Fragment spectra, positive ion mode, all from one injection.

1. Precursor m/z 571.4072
SMALL PEAKS [below 8%]: 298.215. MID-SIZE PEAKS [8-33%]: 138.093, 156.104, 171.147, 186.150 [C10H20NO2+], 189.130, 296.186 [C16H26NO4+], 299.107 [C21H15O2+], 311.207, 372.284 [C19H38N3O4+], 538.392, 541.394 [C28H53N4O6+ loss of CH2O]. BIG PEAKS [above 33% of base peak]: 123.081 [C8H11O+], 154.124 [C9H16NO+], 170.117 [C9H16NO2+], 188.128 [C9H18NO3+], 310.202 [C17H28NO4+], 373.269 [C19H37N2O5+], 374.272, 539.382 [C28H51N4O6+ loss of CH4O], 540.381, 571.407 [C29H55N4O7+ precursor].
What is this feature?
Ion C29H55N4O7+, likely [M+H]+ of C29H54N4O7; structure open. RT = 2.8 min

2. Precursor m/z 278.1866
SMALL PEAKS [below 8%]: 96.054, 110.071 [C5H8N3+], 132.080 [C9H10N+], 135.080 [C9H11O+], 136.111 [C9H14N+], 145.100, 149.060 [C9H9O2+], 161.096 [C11H13O+], 162.091 [C10H12NO+], 165.126, 190.159 [C13H20N+ loss of C2H4N2O2], 194.131, 199.130, 203.142, 206.130, 219.138 [C14H19O2+ loss of CH5N3], 246.199, 261.174. MID-SIZE PEAKS [8-33%]: 178.134 [C10H16N3+], 260.176 [C15H22N3O+ loss of H2O], 262.190. BIG PEAKS [above 33% of base peak]: 278.187 [C15H24N3O2+ precursor].
Which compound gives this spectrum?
Ion formula probably C15H24N3O2+. RT = 2.9 min

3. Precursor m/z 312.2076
SMALL PEAKS [below 8%]: 128.144 [C8H18N+], 130.065 [C9H8N+], 142.065 [C10H8N+], 158.079, 171.094, 183.092 [C12H11N2+], 185.069, 185.107, 211.086 [C13H11N2O+], 298.186. MID-SIZE PEAKS [8-33%]: 157.076 [C10H9N2+], 197.072 [C12H9N2O+], 227.102, 297.183 [C18H23N3O+•]. BIG PEAKS [above 33% of base peak]: 226.098 [C13H12N3O+ loss of C6H14], 312.207 [C19H26N3O+ precursor].
Best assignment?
Composition C19H26N3O+; not identified further. RT = 2.9 min

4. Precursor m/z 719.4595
SMALL PEAKS [below 8%]: 123.081 [C8H11O+], 168.101 [C9H14NO2+], 170.117 [C9H16NO2+], 171.149 [C9H19N2O+], 188.128 [C9H18NO3+], 459.258, 522.327, 540.384, 689.441. MID-SIZE PEAKS [8-33%]: 138.092 [C8H12NO+], 154.123 [C9H16NO+], 186.149 [C10H20NO2+], 304.154 [C17H22NO4+], 310.201 [C17H28NO4+], 337.184, 521.323 [C28H45N2O7+], 539.380 [C28H51N4O6+], 688.436. BIG PEAKS [above 33% of base peak]: 336.181 [C18H26NO5+], 458.254 [C26H36NO6+], 687.433 [C37H59N4O8+ loss of CH4O], 719.461 [C38H63N4O9+ precursor].
Which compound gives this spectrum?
Ion C38H63N4O9+, likely [M+H]+ of C38H62N4O9; structure open. Class: Peptidomimetics. RT = 3.0 min

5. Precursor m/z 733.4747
SMALL PEAKS [below 8%]: 123.081 [C8H11O+], 185.164 [C10H21N2O+], 337.184, 412.279 [C21H38N3O5+], 517.290 [C28H41N2O7+], 522.323, 554.398, 703.451. MID-SIZE PEAKS [8-33%]: 138.091 [C8H12NO+], 154.123 [C9H16NO+], 170.117 [C9H16NO2+], 186.149 [C10H20NO2+], 304.155 [C17H22NO4+], 310.201 [C17H28NO4+], 459.256, 521.321, 553.395 [C29H53N4O6+], 701.448 [C38H61N4O8+ loss of CH4O], 702.450. BIG PEAKS [above 33% of base peak]: 336.181 [C18H26NO5+], 458.253 [C26H36NO6+], 733.475 [C39H65N4O9+ precursor].
What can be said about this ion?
Ion C39H65N4O9+, likely [M+H]+ of C39H64N4O9; structure open. Class: Peptidomimetics. RT = 3.1 min

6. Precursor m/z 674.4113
SMALL PEAKS [below 8%]: 137.044 [C4H9O5+], 182.173, 195.111, 210.143 [C7H20N3O4+], 229.158 [C16H21O+], 267.171 [C14H23N2O3+], 285.179, 341.241, 399.270, 415.300 [C30H39O+], 517.343 [C33H45N2O3+], 546.338 [C29H46N4O6+•]. MID-SIZE PEAKS [8-33%]: 120.080 [C8H10N+], 130.087 [C6H12NO2+], 228.159 [C12H22NO3+], 313.249 [C17H33N2O3+], 314.249 [C21H32NO+], 386.747, 398.266 [C20H36N3O5+], 545.329, 672.317. BIG PEAKS [above 33% of base peak]: 674.413 [C35H56N5O8+ precursor].
What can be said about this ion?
Ion C35H56N5O8+, likely [M+H]+ of C35H55N5O8; structure open. RT = 3.1 min

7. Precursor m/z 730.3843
SMALL PEAKS [below 8%]: 134.097 [C9H12N+], 166.091, 183.100, 651.365. MID-SIZE PEAKS [8-33%]: 191.116, 227.139 [C11H19N2O3+], 235.153, 248.128 [C14H18NO3+], 263.147, 291.136, 391.223 [C21H31N2O5+], 423.227, 671.343 [C35H51N4O7S+ loss of C2H5NO], 715.360. BIG PEAKS [above 33% of base peak]: 165.091 [C10H13O2+], 209.128 [C11H17N2O2+], 234.149 [C14H20NO2+], 262.144 [C15H20NO3+], 649.358 [C36H49N4O7+ loss of CH7NOS], 650.362, 713.357 [C37H53N4O8S+ loss of NH3], 714.361.
Annotation?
Ion C37H56N5O8S+, likely [M+NH4]+ of C37H52N4O8S; structure open. RT = 3.3 min

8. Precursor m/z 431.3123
SMALL PEAKS [below 8%]: 187.071 [C7H11N2O4+], 251.236 [C17H31O+], 281.267, 299.278, 309.264, 431.315 [C22H43N2O6+ precursor]. MID-SIZE PEAKS [8-33%]: 106.049 [C3H8NO3+], 116.034 [C4H6NO3+], 145.061 [C5H9N2O3+], 163.070, 280.263 [C18H34NO+], 298.274 [C18H36NO2+], 308.258 [C19H34NO2+], 327.272, 395.289 [C22H39N2O4+ loss of 2 H2O], 414.304. BIG PEAKS [above 33% of base peak]: 326.269 [C19H36NO3+], 413.302 [C22H41N2O5+ loss of H2O].
Best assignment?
Ion C22H43N2O6+, likely [M+H]+ of C22H42N2O6; structure open. Class: Carboxylic acids and derivatives. RT = 5.3 min.
Structure candidates for C22H42N2O6 [M+H]+, most likely first: 46% N-3-hydroxy-13-methyl-hexadecanoyl glycyl-serine, CC(C)CCCCCCCCCCCC(O)CC(=O)NCC(=O)NC(CO)C(=O)O; 4% CCCCCCCCCCCCCCC(O)CC(=O)NCC(=O)NC(CO)C(=O)O (in silico); 50% not listed

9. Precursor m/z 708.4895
SMALL PEAKS [below 8%]: 121.065 [C8H9O+], 131.072, 135.079, 147.080 [C10H11O+], 149.095 [C10H13O+], 165.091 [C10H13O2+], 167.106 [C10H15O2+], 175.095 [C8H15O4+], 177.112 [C8H17O4+], 191.108 [C12H15O2+], 221.135, 234.193, 259.205 [C18H27O+], 265.163 [C12H25O6+], 278.220, 692.464, 693.461. MID-SIZE PEAKS [8-33%]: 133.086 [C6H13O3+], 233.190 [C16H25O+], 277.216 [C18H29O2+], 691.461 [C36H67O12+ loss of NH3]. BIG PEAKS [above 33% of base peak]: 708.491 [C36H70NO12+ precursor].
Best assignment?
Ion C36H70NO12+, likely [M+NH4]+ of C36H66O12; structure open. RT = 5.3 min.
Structure candidates for C36H66O12 [M+NH4]+, most likely first: 51% Octoxynol-11, CC(C)(C)CC(C)(C)c1ccc(OCCOCCOCCOCCOCCOCCOCCOCCOCCOCCOCCO)cc1; 11% CCCCCCCCc1ccc(OCCOCCOCCOCCOCCOCCOCCOCCOCCOCCOCCO)cc1; 38% not listed

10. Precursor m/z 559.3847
SMALL PEAKS [below 8%]: 135.079, 149.097 [C10H13O+], 175.097 [C8H15O4+], 253.143 [C14H21O4+], 303.233 [C20H31O2+], 359.206 [C18H31O7+], 403.231 [C20H35O8+], 515.354. MID-SIZE PEAKS [8-33%]: 121.065 [C8H9O+], 147.080 [C10H11O+], 165.091 [C10H13O2+], 177.113 [C8H17O4+], 209.116 [C12H17O3+], 221.138 [C10H21O5+], 233.190 [C16H25O+], 278.220, 321.242 [C20H33O3+], 448.261. BIG PEAKS [above 33% of base peak]: 133.086 [C6H13O3+], 277.217 [C18H29O2+], 447.260 [C22H39O9+], 559.384 [C30H55O9+ precursor].
Which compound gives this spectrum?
Ion C30H55O9+, likely [M+H]+ of C30H54O9; structure open. RT = 5.4 min.
Structure candidates for C30H54O9 [M+H]+, most likely first: 46% Anapoe-X-114, CC(C)(C)CC(C)(C)c1ccc(OCCOCCOCCOCCOCCOCCOCCOCCO)cc1; 54% not listed

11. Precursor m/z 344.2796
SMALL PEAKS [below 8%]: 95.085 [C7H11+], 97.100 [C7H13+], 105.033 [C7H5O+], 107.085 [C8H11+], 109.100, 111.116, 123.118 [C9H15+], 137.132 [C10H17+], 149.133 [C11H17+], 151.147, 163.148 [C12H19+], 234.225, 252.236, 280.266, 328.278. MID-SIZE PEAKS [8-33%]: 121.102 [C9H13+], 135.117 [C10H15+], 233.224, 251.235 [C17H31O+ loss of C2H7NO3], 327.272, 344.279 [C19H38NO4+ precursor]. BIG PEAKS [above 33% of base peak]: 326.269 [C19H36NO3+ loss of H2O].
Annotation?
Composition C19H38NO4+; not identified further. RT = 6.3 min

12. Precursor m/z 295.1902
SMALL PEAKS [below 8%]: 95.086 [C7H11+], 109.064 [C7H9O+], 135.080 [C9H11O+], 137.132 [C10H17+], 147.116 [C11H15+], 161.131, 163.112 [C11H15O+], 188.152. MID-SIZE PEAKS [8-33%]: 105.068, 107.049 [C7H7O+], 107.084, 121.065 [C8H9O+], 121.102 [C9H13+], 131.086 [C10H11+], 135.117 [C10H15+], 145.101 [C11H13+], 149.096 [C10H13O+], 187.149 [C14H19+], 206.163, 295.189 [C17H27O4+ precursor]. BIG PEAKS [above 33% of base peak]: 177.164 [C13H21+], 205.160 [C14H21O+ loss of C3H6O3].
Annotation?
Composition C17H27O4+; not identified further. RT = 6.4 min

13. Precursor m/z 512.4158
SMALL PEAKS [below 8%]: 195.118, 221.136, 239.148 [C10H23O6+], 313.270, 329.207, 495.390 [C26H55O8+ loss of NH3], 496.396. MID-SIZE PEAKS [8-33%]: 133.085 [C6H13O3+], 177.113 [C8H17O4+], 328.204, 512.416 [C26H58NO8+ precursor]. BIG PEAKS [above 33% of base peak]: 327.202 [C14H31O8+].
What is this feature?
Ion C26H58NO8+, likely [M+NH4]+ of C26H54O8; structure open. Class: Organooxygen compounds. RT = 6.4 min.
Structure candidates for C26H54O8 [M+NH4]+, most likely first: 18% Dodecylheptaglycol, CCCCCCCCCCCCOCCOCCOCCOCCOCCOCCOCCO; 7% CCCCCCCCCCC(C)OCCOCCOCCOCCOCCOCCOCCO (in silico); 6% CCCCCCCC(CCCC)OCCOCCOCCOCCOCCOCCOCCO; 69% not listed

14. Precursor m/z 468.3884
SMALL PEAKS [below 8%]: 188.056, 239.148 [C10H23O6+], 285.185, 451.358, 452.373, 466.825. MID-SIZE PEAKS [8-33%]: 133.086, 177.113, 178.116, 284.179, 468.389 [C24H54NO7+ precursor]. BIG PEAKS [above 33% of base peak]: 283.175 [C12H27O7+].
Annotation?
Ion C24H54NO7+, likely [M+NH4]+ of C24H50O7; structure open. Class: Organooxygen compounds. RT = 6.4 min.
Structure candidates for C24H50O7 [M+NH4]+, most likely first: 30% Hexaethylene glycol monododecyl ether, CCCCCCCCCCCCOCCOCCOCCOCCOCCOCCO; 7% CCCCCCCCCCC(C)OCCOCCOCCOCCOCCOCCO (in silico); 7% CC(C)CC(C)CC(CC(C)C)OCCOCCOCCOCCOCCOCCO; 56% not listed

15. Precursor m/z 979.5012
SMALL PEAKS [below 8%]: 147.084, 176.144, 317.209, 322.185, 382.208, 419.238, 497.290. MID-SIZE PEAKS [8-33%]: 189.127 [C13H17O+], 299.202 [C20H27O2+], 300.201, 339.191 [C20H28NaO3+], 353.204, 359.223 [C22H31O4+], 360.226, 441.224, 442.226, 496.284. BIG PEAKS [above 33% of base peak]: 321.180, 381.205, 501.247, 502.250.
Annotation?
Composition C52H76NaO16+; not identified further. Class: Prenol lipids. RT = 7.0 min

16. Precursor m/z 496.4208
SMALL PEAKS [below 8%]: 109.100, 221.135, 239.145, 479.392 [C26H55O7+ loss of NH3], 480.397, 494.565. MID-SIZE PEAKS [8-33%]: 133.087, 177.114, 284.179, 496.422 [C26H58NO7+ precursor]. BIG PEAKS [above 33% of base peak]: 283.176 [C12H27O7+].
Best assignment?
Ion C26H58NO7+, likely [M+NH4]+ of C26H54O7; structure open. RT = 7.8 min.
Structure candidates for C26H54O7 [M+NH4]+, most likely first: 28% 3,6,9,12,15,18-Hexaoxadotriacontan-1-ol, CCCCCCCCCCCCCCOCCOCCOCCOCCOCCOCCO; 5% CCCCCCCCCCCCC(C)OCCOCCOCCOCCOCCOCCO (in silico); 67% not listed

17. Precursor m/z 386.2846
SMALL PEAKS [below 8%]: 105.069 [C8H9+], 135.097, 148.112 [C10H14N+], 149.025, 300.177, 367.330. MID-SIZE PEAKS [8-33%]: 314.190 [C23H24N+ loss of C5H12], 315.197 [C23H25N+•]. BIG PEAKS [above 33% of base peak]: 134.097 [C9H12N+], 386.285 [C28H36N+ precursor].
Best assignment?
Ion C28H36N+, likely [M+H]+ of C28H35N; structure open. Class: Benzene and substituted derivatives. RT = 9.8 min

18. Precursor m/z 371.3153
SMALL PEAKS [below 8%]: 130.057, 259.191 [C14H27O4+]. MID-SIZE PEAKS [8-33%]: 101.060 [C5H9O2+], 241.181 [C14H25O3+]. BIG PEAKS [above 33% of base peak]: 111.045 [C6H7O2+], 129.055 [C6H9O3+], 147.065 [C6H11O4+].
What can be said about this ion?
Formula C22H42O4, ion [M+H]+. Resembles Di(2-ethylhexyl) adipate (CCCCC(CC)COC(=O)CCCCC(=O)OCC(CC)CCCC) but not peak for peak; possibly an isomer. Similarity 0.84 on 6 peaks. RT = 9.9 min

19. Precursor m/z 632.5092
SMALL PEAKS [below 8%]: 121.102 [C9H13+], 615.503. MID-SIZE PEAKS [8-33%]: 100.040 [C4H6NO2+], 118.050 [C4H8NO3+], 123.044 [C7H7O2+], 172.095, 197.190 [C13H25O+], 222.223, 233.189 [C16H25O+], 240.084, 250.217 [C16H28NO+], 264.232 [C17H30NO+], 286.275 [C17H36NO2+], 292.229 [C18H30NO2+], 312.226, 328.247 [C18H34NO4+], 346.258 [C18H36NO5+], 596.489 [C35H66NO6+ loss of 2 H2O], 614.499 [C35H68NO7+ loss of H2O]. BIG PEAKS [above 33% of base peak]: 310.237 [C18H32NO3+], 311.221 [C18H31O4+], 632.510 [C35H70NO8+ precursor].
Annotation?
Ion C35H70NO8+, likely [M+H]+ of C35H69NO8; structure open. RT = 10.0 min

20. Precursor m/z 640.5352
SMALL PEAKS [below 8%]: 89.061, 111.114, 183.210 [C13H27+], 221.138, 222.145, 246.097, 341.342 [C22H45O2+], 342.344, 414.270, 535.445. MID-SIZE PEAKS [8-33%]: 133.089, 172.097 [C8H14NO3+], 177.113, 268.113, 371.227 [C16H35O9+], 385.364, 413.264, 624.508 [C33H70NO9+ loss of CH4], 625.513. BIG PEAKS [above 33% of base peak]: 254.100, 623.510 [C34H71O9+ loss of NH3], 640.534 [C34H74NO9+ precursor].
Annotation?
Composition C34H74NO9+; not identified further. Class: Organooxygen compounds. RT = 10.1 min

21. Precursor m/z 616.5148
SMALL PEAKS [below 8%]: 98.059 [C5H8NO+], 116.071 [C5H10NO2+], 128.070 [C6H10NO2+], 132.065 [C5H10NO3+], 234.221 [C16H28N+], 235.205 [C16H27O+], 276.233 [C18H30NO+], 277.214 [C18H29O2+], 287.280, 295.242 [C22H31+], 330.267, 370.295 [C21H40NO4+], 581.493. MID-SIZE PEAKS [8-33%]: 102.056 [C4H8NO2+], 114.056 [C5H8NO2+], 286.275 [C17H36NO2+], 294.242 [C18H32NO2+], 312.254 [C18H34NO3+], 580.495 [C35H66NO5+ loss of 2 H2O], 598.504 [C35H68NO6+ loss of H2O], 599.506. BIG PEAKS [above 33% of base peak]: 616.514 [C35H70NO7+ precursor].
What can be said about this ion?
Ion C35H70NO7+, likely [M+H]+ of C35H69NO7; structure open. RT = 10.3 min

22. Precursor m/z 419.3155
SMALL PEAKS [below 8%]: 127.148 [C9H19+], 151.030, 167.031, 373.346, 417.330. MID-SIZE PEAKS [8-33%]: 150.027, 275.162, 293.173 [C17H25O4+]. BIG PEAKS [above 33% of base peak]: 149.024 [C8H5O3+].
What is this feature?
Composition C26H43O4+; not identified further. Class: Benzene and substituted derivatives. RT = 10.5 min.
Structure candidates for C26H42O4 [M+H]+, most likely first: 14% Dinonyl phthalate, CCCCCCCCCOC(=O)c1ccccc1C(=O)OCCCCCCCCC; 7% Diisononyl phthalate, CC(C)CCCCCCOC(=O)c1ccccc1C(=O)OCCCCCCC(C)C; 7% Di(2-nonyl) phthalate, CCCCCCCC(C)OC(=O)c1ccccc1C(=O)OC(C)CCCCCCC; 5% Bis(3,5,5-trimethylhexyl) phthalate, CC(CCOC(=O)c1ccccc1C(=O)OCCC(C)CC(C)(C)C)CC(C)(C)C; 5% Octyl decyl phthalate, CCCCCCCCCCOC(=O)c1ccccc1C(=O)OCCCCCCCC; 62% not listed

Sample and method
Species: Cyanobacteria
Acquired on: maXis
Study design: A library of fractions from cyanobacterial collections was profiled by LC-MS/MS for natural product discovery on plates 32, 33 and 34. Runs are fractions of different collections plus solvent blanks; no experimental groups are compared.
Dataset: Cyanobacteria Plate 32 33 34
